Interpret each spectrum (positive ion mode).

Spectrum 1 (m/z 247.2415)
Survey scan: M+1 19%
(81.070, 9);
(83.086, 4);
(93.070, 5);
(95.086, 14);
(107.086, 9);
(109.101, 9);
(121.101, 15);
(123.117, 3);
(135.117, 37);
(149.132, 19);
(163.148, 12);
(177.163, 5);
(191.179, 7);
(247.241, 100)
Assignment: The ion is C18H31+. Possibly formed in the source. RT 17.5 min. CE 25.
Fragment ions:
81.070: C6H9+
83.086: C6H11+
93.070: C7H9+
95.086: C7H11+
107.086: C8H11+
109.101: C8H13+
121.101: C9H13+
123.117: C9H15+
135.117: C10H15+
149.132: C11H17+ loss of C7H14
163.148: C12H19+ loss of C6H12
177.163: C13H21+ loss of C5H10
191.179: C14H23+ loss of C4H8
247.241: C18H31+ (precursor)

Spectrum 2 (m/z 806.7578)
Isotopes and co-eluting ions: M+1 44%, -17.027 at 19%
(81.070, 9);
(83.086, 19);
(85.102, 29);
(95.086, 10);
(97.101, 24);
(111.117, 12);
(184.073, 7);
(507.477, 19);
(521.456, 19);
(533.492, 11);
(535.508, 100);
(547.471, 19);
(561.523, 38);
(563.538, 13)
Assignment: [M+NH4]+ of C51H96O5. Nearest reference: TG O-48:2; the fit is partial. Class: ether triacylglycerol. RT 17.4 min. CE 25.
Fragment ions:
81.070: C6H9+
83.086: C6H11+
85.102: C6H13+
95.086: C7H11+
97.101: C7H13+
111.117: C8H15+
507.477: C33H63O3+
533.492: C35H65O3+
535.508: C35H67O3+
561.523: C37H69O3+
563.538: C37H71O3+

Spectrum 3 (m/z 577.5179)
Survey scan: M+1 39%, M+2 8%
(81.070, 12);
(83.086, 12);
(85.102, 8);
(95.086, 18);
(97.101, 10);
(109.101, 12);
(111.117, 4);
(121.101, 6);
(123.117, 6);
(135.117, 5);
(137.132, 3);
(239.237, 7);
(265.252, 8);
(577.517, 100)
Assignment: The ion is C37H69O4+. Likely class: Glycerolipids. RT 17.4 min. CE 25.
Fragment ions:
81.070: C6H9+
83.086: C6H11+
85.102: C6H13+
95.086: C7H11+
97.101: C7H13+
109.101: C8H13+
111.117: C8H15+
121.101: C9H13+
123.117: C9H15+
135.117: C10H15+
137.132: C10H17+
239.237: C16H31O+
265.252: C18H33O+
577.517: C37H69O4+ (precursor)

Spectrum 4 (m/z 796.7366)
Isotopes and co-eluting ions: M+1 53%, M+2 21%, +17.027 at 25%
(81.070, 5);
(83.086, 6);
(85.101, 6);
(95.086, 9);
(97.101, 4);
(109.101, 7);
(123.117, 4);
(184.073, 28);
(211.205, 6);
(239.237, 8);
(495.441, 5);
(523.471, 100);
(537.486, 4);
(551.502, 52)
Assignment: Level 3: TG 46:0 | C49H94O6 | [M+NH4]+. RT 17.4 min. CE 25.
Fragment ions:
81.070: C6H9+
83.086: C6H11+
85.101: C6H13+
95.086: C7H11+
109.101: C8H13+
239.237: C16H31O+
495.441: C31H59O4+
523.471: C33H63O4+

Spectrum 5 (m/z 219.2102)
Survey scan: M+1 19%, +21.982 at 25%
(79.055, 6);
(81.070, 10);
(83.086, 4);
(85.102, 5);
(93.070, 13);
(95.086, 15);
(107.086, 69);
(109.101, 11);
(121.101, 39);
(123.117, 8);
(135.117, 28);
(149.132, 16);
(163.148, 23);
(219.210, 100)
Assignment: The ion is C16H27+. RT 17.5 min. CE 25.
Fragment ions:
79.055: C6H7+
81.070: C6H9+
83.086: C6H11+
85.102: C6H13+
93.070: C7H9+
95.086: C7H11+
107.086: C8H11+
109.101: C8H13+
121.101: C9H13+ loss of C7H14
123.117: C9H15+ loss of C7H12
135.117: C10H15+ loss of C6H12
149.132: C11H17+ loss of C5H10
163.148: C12H19+ loss of C4H8
219.210: C16H27+ (precursor)

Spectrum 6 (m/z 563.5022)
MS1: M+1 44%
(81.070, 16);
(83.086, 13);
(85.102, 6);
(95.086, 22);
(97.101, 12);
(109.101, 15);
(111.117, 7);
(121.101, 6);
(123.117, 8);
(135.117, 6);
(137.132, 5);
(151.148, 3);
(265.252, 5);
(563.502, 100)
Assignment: The ion is C36H67O4+. Likely class: Glycerolipids. RT 17.4 min. CE 25.
Fragment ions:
81.070: C6H9+
83.086: C6H11+
85.102: C6H13+
95.086: C7H11+
97.101: C7H13+
109.101: C8H13+
111.117: C8H15+
121.101: C9H13+
123.117: C9H15+
135.117: C10H15+
137.132: C10H17+
151.148: C11H19+
265.252: C18H33O+
563.502: C36H67O4+ (precursor)

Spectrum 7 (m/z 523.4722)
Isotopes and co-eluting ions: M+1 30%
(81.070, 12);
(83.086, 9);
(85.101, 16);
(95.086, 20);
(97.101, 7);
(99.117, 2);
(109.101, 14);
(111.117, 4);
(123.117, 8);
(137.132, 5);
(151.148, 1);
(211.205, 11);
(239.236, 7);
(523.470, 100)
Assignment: Best ion formula, uncertain: C33H63O4+. RT 17.5 min. CE 25.
Fragment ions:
81.070: C6H9+
83.086: C6H11+
85.101: C6H13+
95.086: C7H11+
97.101: C7H13+
99.117: C7H15+
109.101: C8H13+
111.117: C8H15+
123.117: C9H15+
137.132: C10H17+
151.148: C11H19+
211.205: C14H27O+
239.236: C16H31O+
523.470: C33H63O4+ (precursor)

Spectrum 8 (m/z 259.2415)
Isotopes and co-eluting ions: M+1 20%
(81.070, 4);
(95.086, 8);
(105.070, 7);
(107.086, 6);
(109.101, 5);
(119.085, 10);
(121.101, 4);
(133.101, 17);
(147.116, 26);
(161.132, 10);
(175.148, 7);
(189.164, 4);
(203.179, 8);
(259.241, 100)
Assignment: The ion is C19H31+. RT 17.5 min. CE 25.
Fragment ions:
81.070: C6H9+
95.086: C7H11+
105.070: C8H9+
107.086: C8H11+
109.101: C8H13+
119.085: C9H11+
121.101: C9H13+
133.101: C10H13+
147.116: C11H15+
161.132: C12H17+ loss of C7H14
175.148: C13H19+ loss of C6H12
189.164: C14H21+ loss of C5H10
203.179: C15H23+ loss of C4H8
259.241: C19H31+ (precursor)

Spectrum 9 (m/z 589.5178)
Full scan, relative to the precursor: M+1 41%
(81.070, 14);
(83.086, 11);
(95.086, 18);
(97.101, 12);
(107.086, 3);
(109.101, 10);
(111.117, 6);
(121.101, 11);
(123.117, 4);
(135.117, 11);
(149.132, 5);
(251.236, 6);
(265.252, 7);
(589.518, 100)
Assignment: The ion is C38H69O4+. Likely class: Glycerolipids. RT 17.4 min. CE 25.
Fragment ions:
81.070: C6H9+
83.086: C6H11+
95.086: C7H11+
97.101: C7H13+
107.086: C8H11+
109.101: C8H13+
111.117: C8H15+
121.101: C9H13+
123.117: C9H15+
135.117: C10H15+
149.132: C11H17+
251.236: C17H31O+
265.252: C18H33O+
589.518: C38H69O4+ (precursor)

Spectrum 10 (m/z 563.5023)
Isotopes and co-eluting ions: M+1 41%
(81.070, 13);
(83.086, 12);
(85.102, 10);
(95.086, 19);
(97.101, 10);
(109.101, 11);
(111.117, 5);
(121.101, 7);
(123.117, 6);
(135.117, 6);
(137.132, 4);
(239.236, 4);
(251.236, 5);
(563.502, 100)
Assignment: The ion is C36H67O4+. Likely class: Glycerolipids. RT 17.5 min. CE 25.
Fragment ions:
81.070: C6H9+
83.086: C6H11+
85.102: C6H13+
95.086: C7H11+
97.101: C7H13+
109.101: C8H13+
111.117: C8H15+
121.101: C9H13+
123.117: C9H15+
135.117: C10H15+
137.132: C10H17+
239.236: C16H31O+
251.236: C17H31O+
563.502: C36H67O4+ (precursor)

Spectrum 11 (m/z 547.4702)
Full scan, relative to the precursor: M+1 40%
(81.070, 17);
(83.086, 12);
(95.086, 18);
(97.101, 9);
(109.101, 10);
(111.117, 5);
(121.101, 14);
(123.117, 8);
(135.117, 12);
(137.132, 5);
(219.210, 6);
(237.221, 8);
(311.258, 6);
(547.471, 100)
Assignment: The ion is C35H63O4+. Likely class: Glycerolipids. RT 17.5 min. CE 25.
Fragment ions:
81.070: C6H9+
83.086: C6H11+
95.086: C7H11+
97.101: C7H13+
109.101: C8H13+
111.117: C8H15+
121.101: C9H13+
123.117: C9H15+
135.117: C10H15+
137.132: C10H17+
219.210: C16H27+
237.221: C16H29O+
311.258: C19H35O3+
547.471: C35H63O4+ (precursor)

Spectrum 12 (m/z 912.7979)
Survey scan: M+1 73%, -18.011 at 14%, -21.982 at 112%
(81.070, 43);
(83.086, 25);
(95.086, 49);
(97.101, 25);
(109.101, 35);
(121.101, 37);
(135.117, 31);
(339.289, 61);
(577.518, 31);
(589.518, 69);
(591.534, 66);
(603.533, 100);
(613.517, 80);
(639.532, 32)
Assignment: Ion C58H106NO6+, likely [M+NH4]+ of C58H102O6; structure open. Likely class: Glycerolipids. RT 17.3 min. CE 25.
Fragment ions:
81.070: C6H9+
83.086: C6H11+
95.086: C7H11+
97.101: C7H13+
109.101: C8H13+
121.101: C9H13+
135.117: C10H15+
339.289: C21H39O3+
577.518: C37H69O4+
589.518: C38H69O4+
591.534: C38H71O4+
603.533: C39H71O4+

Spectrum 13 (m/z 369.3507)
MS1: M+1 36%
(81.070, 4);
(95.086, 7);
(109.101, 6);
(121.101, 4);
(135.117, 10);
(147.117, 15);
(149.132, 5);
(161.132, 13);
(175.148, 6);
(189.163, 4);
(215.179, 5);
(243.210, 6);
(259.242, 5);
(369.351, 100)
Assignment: The ion is C27H45+. Likely class: Steroids and steroid derivatives. RT 17.4 min. CE 25.
Fragment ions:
81.070: C6H9+
95.086: C7H11+
109.101: C8H13+
121.101: C9H13+
135.117: C10H15+
147.117: C11H15+
149.132: C11H17+
161.132: C12H17+
175.148: C13H19+
189.163: C14H21+
215.179: C16H23+
243.210: C18H27+
259.242: C19H31+
369.351: C27H45+ (precursor)

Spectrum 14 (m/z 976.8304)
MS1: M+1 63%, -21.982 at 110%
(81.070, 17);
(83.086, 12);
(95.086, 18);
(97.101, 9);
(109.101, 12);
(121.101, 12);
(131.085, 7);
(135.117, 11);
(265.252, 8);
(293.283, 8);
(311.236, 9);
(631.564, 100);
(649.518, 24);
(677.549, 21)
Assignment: Best ion formula, uncertain: C63H110NO6+. RT 17.4 min. CE 25.
Fragment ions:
81.070: C6H9+
83.086: C6H11+
95.086: C7H11+
97.101: C7H13+
109.101: C8H13+
121.101: C9H13+
131.085: C10H11+
135.117: C10H15+
265.252: C18H33O+
631.564: C41H75O4+
649.518: C43H69O4+

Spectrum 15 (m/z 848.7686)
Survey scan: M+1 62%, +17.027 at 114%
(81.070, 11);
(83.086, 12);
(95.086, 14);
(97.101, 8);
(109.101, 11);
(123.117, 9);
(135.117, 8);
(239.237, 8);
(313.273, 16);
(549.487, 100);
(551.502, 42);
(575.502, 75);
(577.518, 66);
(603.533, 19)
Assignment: Level 3: TG 50:2 | C53H98O6 | [M+NH4]+. RT 17.4 min. CE 25.
Fragment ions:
81.070: C6H9+
83.086: C6H11+
95.086: C7H11+
97.101: C7H13+
109.101: C8H13+
123.117: C9H15+
135.117: C10H15+
239.237: C16H31O+
313.273: C19H37O3+
549.487: C35H65O4+
551.502: C35H67O4+
575.502: C37H67O4+
577.518: C37H69O4+

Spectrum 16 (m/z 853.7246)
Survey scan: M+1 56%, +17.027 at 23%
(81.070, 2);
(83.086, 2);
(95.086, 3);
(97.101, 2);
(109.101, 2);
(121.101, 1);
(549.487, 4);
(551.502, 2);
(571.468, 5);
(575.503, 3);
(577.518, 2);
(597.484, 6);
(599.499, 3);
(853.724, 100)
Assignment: Ion C53H98NaO6+, likely [M+Na]+ of C53H98O6; structure open. Likely class: Glycerolipids. RT 17.5 min. CE 25.
Fragment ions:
81.070: C6H9+
83.086: C6H11+
95.086: C7H11+
97.101: C7H13+
109.101: C8H13+
121.101: C9H13+
551.502: C33H68NaO4+
575.503: C37H67O4+
597.484: C37H66NaO4+
853.724: C53H98NaO6+ (precursor)

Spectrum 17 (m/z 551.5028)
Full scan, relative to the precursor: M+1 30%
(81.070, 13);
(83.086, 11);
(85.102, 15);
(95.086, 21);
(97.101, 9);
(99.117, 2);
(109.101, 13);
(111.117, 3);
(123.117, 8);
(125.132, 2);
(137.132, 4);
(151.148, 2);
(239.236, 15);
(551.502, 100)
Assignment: The ion is C35H67O4+. Likely class: Glycerolipids. RT 17.4 min. CE 25.
Fragment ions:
81.070: C6H9+
83.086: C6H11+
85.102: C6H13+
95.086: C7H11+
97.101: C7H13+
99.117: C7H15+
109.101: C8H13+
111.117: C8H15+
123.117: C9H15+
125.132: C9H17+
137.132: C10H17+
151.148: C11H19+
239.236: C16H31O+
551.502: C35H67O4+ (precursor)

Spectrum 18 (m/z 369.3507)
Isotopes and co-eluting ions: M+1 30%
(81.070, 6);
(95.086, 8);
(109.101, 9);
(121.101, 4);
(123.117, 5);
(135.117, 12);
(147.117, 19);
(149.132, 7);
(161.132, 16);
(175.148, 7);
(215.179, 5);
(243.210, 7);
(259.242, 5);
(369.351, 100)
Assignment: The ion is C27H45+. Likely class: Steroids and steroid derivatives. Possibly formed in the source. RT 17.5 min. CE 25.
Fragment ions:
81.070: C6H9+
95.086: C7H11+
109.101: C8H13+
121.101: C9H13+
123.117: C9H15+
135.117: C10H15+
147.117: C11H15+
149.132: C11H17+
161.132: C12H17+
175.148: C13H19+
215.179: C16H23+
243.210: C18H27+
259.242: C19H31+
369.351: C27H45+ (precursor)

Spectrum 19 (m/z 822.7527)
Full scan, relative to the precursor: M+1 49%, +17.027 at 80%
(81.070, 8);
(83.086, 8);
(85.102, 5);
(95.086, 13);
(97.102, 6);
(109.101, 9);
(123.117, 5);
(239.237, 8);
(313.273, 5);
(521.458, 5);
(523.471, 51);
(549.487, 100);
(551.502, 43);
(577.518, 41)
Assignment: Level 3: TG 48:1 | C51H96O6 | [M+NH4]+. RT 17.4 min. CE 25.
Fragment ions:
81.070: C6H9+
83.086: C6H11+
85.102: C6H13+
95.086: C7H11+
97.102: C7H13+
109.101: C8H13+
123.117: C9H15+
239.237: C16H31O+
313.273: C19H37O3+
521.458: C33H61O4+
523.471: C33H63O4+
549.487: C35H65O4+
551.502: C35H67O4+
577.518: C37H69O4+

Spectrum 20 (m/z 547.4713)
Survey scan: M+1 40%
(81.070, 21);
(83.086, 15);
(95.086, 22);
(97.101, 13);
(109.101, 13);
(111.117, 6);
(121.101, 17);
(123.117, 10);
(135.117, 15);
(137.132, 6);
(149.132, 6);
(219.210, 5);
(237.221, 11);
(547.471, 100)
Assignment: The ion is C35H63O4+. Likely class: Glycerolipids. RT 17.3 min. CE 25.
Fragment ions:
81.070: C6H9+
83.086: C6H11+
95.086: C7H11+
97.101: C7H13+
109.101: C8H13+
111.117: C8H15+
121.101: C9H13+
123.117: C9H15+
135.117: C10H15+
137.132: C10H17+
149.132: C11H17+
219.210: C16H27+
237.221: C16H29O+
547.471: C35H63O4+ (precursor)

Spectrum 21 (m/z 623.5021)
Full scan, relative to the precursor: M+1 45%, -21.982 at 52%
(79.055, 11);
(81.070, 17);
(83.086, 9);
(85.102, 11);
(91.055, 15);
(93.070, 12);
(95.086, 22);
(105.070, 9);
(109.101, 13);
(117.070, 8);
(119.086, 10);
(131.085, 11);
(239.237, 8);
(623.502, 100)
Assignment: The ion is C41H67O4+. Likely class: Glycerolipids. RT 17.4 min. CE 25.
Fragment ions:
79.055: C6H7+
81.070: C6H9+
83.086: C6H11+
85.102: C6H13+
91.055: C7H7+
93.070: C7H9+
95.086: C7H11+
105.070: C8H9+
109.101: C8H13+
117.070: C9H9+
119.086: C9H11+
131.085: C10H11+
239.237: C16H31O+
623.502: C41H67O4+ (precursor)

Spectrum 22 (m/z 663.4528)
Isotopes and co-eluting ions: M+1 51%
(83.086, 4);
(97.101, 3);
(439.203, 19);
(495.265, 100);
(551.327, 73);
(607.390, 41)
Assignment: [M+H]+, C42H63O4P, CC(C)(C)c1ccc(OP(=O)(Oc2ccc(C(C)(C)C)cc2C(C)(C)C)Oc2ccc(C(C)(C)C)cc2C(C)(C)C)c(C(C)(C)C)c1, Tris(2,4-di-tert-butylphenyl)phosphate [level 2]. (Organic acids and derivatives / Organic phosphoric acids and derivatives). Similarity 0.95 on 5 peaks. RT 17.4 min. CE 25.
Fragment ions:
439.203: C26H32O4P+
495.265: C30H40O4P+
551.327: C34H48O4P+
607.390: C38H56O4P+ loss of C4H8

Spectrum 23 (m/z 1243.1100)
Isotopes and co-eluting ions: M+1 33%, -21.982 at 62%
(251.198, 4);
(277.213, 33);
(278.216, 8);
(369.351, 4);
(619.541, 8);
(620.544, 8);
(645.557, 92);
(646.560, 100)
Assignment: Not annotated. RT 17.5 min. CE 25.

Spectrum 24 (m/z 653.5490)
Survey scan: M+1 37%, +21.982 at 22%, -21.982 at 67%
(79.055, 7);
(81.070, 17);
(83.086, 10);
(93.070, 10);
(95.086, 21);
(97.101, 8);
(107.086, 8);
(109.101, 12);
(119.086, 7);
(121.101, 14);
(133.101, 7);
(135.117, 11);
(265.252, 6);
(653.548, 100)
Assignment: The ion is C43H73O4+. Likely class: Glycerolipids. RT 17.4 min. CE 25.
Fragment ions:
79.055: C6H7+
81.070: C6H9+
83.086: C6H11+
93.070: C7H9+
95.086: C7H11+
97.101: C7H13+
107.086: C8H11+
109.101: C8H13+
119.086: C9H11+
121.101: C9H13+
133.101: C10H13+
135.117: C10H15+
265.252: C18H33O+
653.548: C43H73O4+ (precursor)

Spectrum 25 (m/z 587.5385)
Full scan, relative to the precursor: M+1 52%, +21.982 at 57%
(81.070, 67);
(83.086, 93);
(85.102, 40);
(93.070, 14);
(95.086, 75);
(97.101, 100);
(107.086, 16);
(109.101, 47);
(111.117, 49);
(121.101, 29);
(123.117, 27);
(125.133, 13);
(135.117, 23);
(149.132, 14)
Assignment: The ion is best explained as C39H71O3+. RT 17.5 min. CE 25.
Fragment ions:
81.070: C6H9+
83.086: C6H11+
85.102: C6H13+
93.070: C7H9+
95.086: C7H11+
97.101: C7H13+
107.086: C8H11+
109.101: C8H13+
111.117: C8H15+
121.101: C9H13+
123.117: C9H15+
125.133: C9H17+
135.117: C10H15+
149.132: C11H17+

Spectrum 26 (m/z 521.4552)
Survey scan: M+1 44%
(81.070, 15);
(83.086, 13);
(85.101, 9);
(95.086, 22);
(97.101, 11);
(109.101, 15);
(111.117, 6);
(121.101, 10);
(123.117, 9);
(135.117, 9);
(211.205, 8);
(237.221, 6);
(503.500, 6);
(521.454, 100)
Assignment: The ion is C33H61O4+. Likely class: Glycerolipids. RT 17.3 min. CE 25.
Fragment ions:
81.070: C6H9+
83.086: C6H11+
85.101: C6H13+
95.086: C7H11+
97.101: C7H13+
109.101: C8H13+
111.117: C8H15+
121.101: C9H13+
123.117: C9H15+
135.117: C10H15+
211.205: C14H27O+
237.221: C16H29O+
521.454: C33H61O4+ (precursor)

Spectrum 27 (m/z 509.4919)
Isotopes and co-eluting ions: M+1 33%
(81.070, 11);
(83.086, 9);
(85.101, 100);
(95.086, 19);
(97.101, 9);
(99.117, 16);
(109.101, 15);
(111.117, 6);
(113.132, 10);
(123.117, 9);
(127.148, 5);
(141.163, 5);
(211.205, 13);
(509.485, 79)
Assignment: No annotation. RT 17.5 min. CE 25.

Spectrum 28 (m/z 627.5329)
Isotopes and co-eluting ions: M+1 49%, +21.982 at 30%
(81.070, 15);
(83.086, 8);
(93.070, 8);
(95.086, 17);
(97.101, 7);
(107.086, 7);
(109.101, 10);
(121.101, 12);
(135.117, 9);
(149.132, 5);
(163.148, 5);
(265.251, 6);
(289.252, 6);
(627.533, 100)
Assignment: The ion is C41H71O4+. Likely class: Glycerolipids. RT 17.4 min. CE 25.
Fragment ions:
81.070: C6H9+
83.086: C6H11+
93.070: C7H9+
95.086: C7H11+
97.101: C7H13+
107.086: C8H11+
109.101: C8H13+
121.101: C9H13+
135.117: C10H15+
149.132: C11H17+
163.148: C12H19+
289.252: C20H33O+
627.533: C41H71O4+ (precursor)

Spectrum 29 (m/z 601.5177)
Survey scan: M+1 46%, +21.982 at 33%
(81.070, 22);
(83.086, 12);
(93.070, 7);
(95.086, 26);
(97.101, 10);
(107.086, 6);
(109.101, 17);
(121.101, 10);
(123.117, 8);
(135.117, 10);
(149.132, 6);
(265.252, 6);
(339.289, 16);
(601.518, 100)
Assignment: The ion is C39H69O4+. Likely class: Glycerolipids. RT 17.4 min. CE 25.
Fragment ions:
81.070: C6H9+
83.086: C6H11+
93.070: C7H9+
95.086: C7H11+
97.101: C7H13+
107.086: C8H11+
109.101: C8H13+
121.101: C9H13+
123.117: C9H15+
135.117: C10H15+
149.132: C11H17+
265.252: C18H33O+
339.289: C21H39O3+
601.518: C39H69O4+ (precursor)

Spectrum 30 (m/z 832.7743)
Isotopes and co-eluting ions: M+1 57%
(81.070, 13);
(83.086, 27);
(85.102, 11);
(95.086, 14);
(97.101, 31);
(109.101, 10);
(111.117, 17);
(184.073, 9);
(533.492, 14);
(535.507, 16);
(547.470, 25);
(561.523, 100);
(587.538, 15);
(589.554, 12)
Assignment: Ion C53H102NO5+, likely [M+NH4]+ of C53H98O5; structure open. Likely class: Glycerolipids. RT 17.4 min. CE 25.
Fragment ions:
81.070: C6H9+
83.086: C6H11+
85.102: C6H13+
95.086: C7H11+
97.101: C7H13+
109.101: C8H13+
111.117: C8H15+
533.492: C35H65O3+
535.507: C35H67O3+
561.523: C37H69O3+
589.554: C39H73O3+

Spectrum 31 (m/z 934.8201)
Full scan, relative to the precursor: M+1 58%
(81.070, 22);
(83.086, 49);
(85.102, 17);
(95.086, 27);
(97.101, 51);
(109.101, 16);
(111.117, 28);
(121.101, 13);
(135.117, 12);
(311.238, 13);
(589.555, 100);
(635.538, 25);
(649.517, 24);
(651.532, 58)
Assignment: Ion C61H108NO5+, likely [M+NH4]+ of C61H104O5; structure open. Likely class: Glycerolipids. RT 17.5 min. CE 25.
Fragment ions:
81.070: C6H9+
83.086: C6H11+
85.102: C6H13+
95.086: C7H11+
97.101: C7H13+
109.101: C8H13+
111.117: C8H15+
121.101: C9H13+
135.117: C10H15+
311.238: C22H31O+
589.555: C39H73O3+

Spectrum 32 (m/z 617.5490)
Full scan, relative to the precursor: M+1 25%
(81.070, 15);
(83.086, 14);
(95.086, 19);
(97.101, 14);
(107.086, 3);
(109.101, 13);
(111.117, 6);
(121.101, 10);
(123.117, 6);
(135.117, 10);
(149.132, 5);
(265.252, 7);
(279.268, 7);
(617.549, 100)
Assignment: The ion is C40H73O4+. Likely class: Glycerolipids. RT 17.4 min. CE 25.
Fragment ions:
81.070: C6H9+
83.086: C6H11+
95.086: C7H11+
97.101: C7H13+
107.086: C8H11+
109.101: C8H13+
111.117: C8H15+
121.101: C9H13+
123.117: C9H15+
135.117: C10H15+
149.132: C11H17+
265.252: C18H33O+
279.268: C19H35O+
617.549: C40H73O4+ (precursor)

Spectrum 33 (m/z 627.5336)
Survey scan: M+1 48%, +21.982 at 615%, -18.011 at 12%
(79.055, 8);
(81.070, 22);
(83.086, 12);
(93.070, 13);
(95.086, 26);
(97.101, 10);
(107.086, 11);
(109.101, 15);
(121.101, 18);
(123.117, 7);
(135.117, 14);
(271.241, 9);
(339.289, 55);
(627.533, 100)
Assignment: The ion is C41H71O4+. Likely class: Glycerolipids. RT 17.5 min. CE 25.
Fragment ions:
79.055: C6H7+
81.070: C6H9+
83.086: C6H11+
93.070: C7H9+
95.086: C7H11+
97.101: C7H13+
107.086: C8H11+
109.101: C8H13+
121.101: C9H13+
123.117: C9H15+
135.117: C10H15+
271.241: C20H31+
339.289: C21H39O3+
627.533: C41H71O4+ (precursor)

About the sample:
Species: Homo sapiens
Mass spectrometer: ABI Sciex 6600 TripleTOF
Genotype: circLARP2 knockout
Strain: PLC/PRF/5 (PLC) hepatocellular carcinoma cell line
Material: Cultured cells
This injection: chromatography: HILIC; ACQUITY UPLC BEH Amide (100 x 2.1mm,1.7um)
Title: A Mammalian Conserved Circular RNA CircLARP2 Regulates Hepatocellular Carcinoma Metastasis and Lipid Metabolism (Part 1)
